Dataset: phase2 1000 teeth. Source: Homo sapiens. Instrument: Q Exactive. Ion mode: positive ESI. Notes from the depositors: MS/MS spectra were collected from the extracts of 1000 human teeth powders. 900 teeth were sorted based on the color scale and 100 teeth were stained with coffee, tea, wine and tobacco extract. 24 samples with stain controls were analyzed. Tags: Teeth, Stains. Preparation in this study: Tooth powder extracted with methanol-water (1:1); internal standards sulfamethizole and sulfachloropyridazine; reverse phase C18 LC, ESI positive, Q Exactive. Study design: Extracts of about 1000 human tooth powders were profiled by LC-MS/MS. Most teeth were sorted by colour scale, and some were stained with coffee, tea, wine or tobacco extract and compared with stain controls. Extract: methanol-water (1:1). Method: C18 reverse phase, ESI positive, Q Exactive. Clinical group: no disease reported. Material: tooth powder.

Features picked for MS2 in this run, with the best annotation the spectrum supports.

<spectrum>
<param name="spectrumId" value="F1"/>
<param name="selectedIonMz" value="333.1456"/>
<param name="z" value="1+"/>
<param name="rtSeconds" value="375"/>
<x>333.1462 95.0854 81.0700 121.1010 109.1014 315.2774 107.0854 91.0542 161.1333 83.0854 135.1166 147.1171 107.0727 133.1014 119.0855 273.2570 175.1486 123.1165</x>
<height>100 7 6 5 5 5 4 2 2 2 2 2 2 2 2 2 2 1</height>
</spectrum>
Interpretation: Avobenzone, COc1ccc(C(=O)CC(=O)c2ccc(C(C)(C)C)cc2)cc1; C20H22O3, [M+Na]+. No standard was run. Class: Linear 1,3-diarylpropanoids. Another ion of the same compound would help confirm this.
Peaks: 333.1462 = precursor; 175.1486 = C13H19+; 161.1333 = C12H17+; 147.1171 = C11H15+; 135.1166 = C10H15+ (piece *c1ccc(C(C)(C)C)cc1); 133.1014 = C10H13+ (piece *c1ccc(C(C)(C)C)cc1); 123.1165 = C9H15+; 121.1010 = C9H13+; 119.0855 = C9H11+; 109.1014 = C8H13+; 107.0854 = C8H11+; 95.0854 = C7H11+; 91.0542 = C7H7+; 83.0854 = C6H11+; 81.0700 = C6H9+

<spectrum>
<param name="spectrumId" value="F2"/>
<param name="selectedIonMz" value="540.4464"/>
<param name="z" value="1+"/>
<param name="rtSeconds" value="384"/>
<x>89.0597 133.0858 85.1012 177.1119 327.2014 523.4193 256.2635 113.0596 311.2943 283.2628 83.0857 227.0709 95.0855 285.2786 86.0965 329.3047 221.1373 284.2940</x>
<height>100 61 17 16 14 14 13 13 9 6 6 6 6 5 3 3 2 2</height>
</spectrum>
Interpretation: Ion C28H62NO8+, likely [M+NH4]+ of C28H58O8; structure open. Class: Organooxygen compounds.
Possible structures for C28H58O8 [M+NH4]+ (probability): CCCCCCCCCCCCCCOCCOCCOCCOCCOCCOCCOCCO 0.52; something else 0.48
Peaks: 523.4193 = C28H59O8+ loss of NH3; 327.2014 = C14H31O8+; 285.2786 = C18H37O2+; 283.2628 = C18H35O2+; 256.2635 = C16H34NO+; 113.0596 = C6H9O2+; 95.0855 = C7H11+; 85.1012 = C6H13+; 83.0857 = C6H11+

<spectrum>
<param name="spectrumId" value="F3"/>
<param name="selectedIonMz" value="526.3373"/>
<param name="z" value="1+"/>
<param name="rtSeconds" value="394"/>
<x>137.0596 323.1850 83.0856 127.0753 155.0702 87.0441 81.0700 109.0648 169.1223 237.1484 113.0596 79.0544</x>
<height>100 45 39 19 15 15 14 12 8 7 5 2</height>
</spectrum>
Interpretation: Ion C28H48NO8+, likely [M+NH4]+ of C28H44O8; structure open.
Peaks: 323.1850 = C18H27O5+; 237.1484 = C14H21O3+; 169.1223 = C10H17O2+; 155.0702 = C8H11O3+; 137.0596 = C8H9O2+; 127.0753 = C7H11O2+; 113.0596 = C6H9O2+; 109.0648 = C7H9O+; 87.0441 = C4H7O2+; 83.0856 = C6H11+; 81.0700 = C6H9+
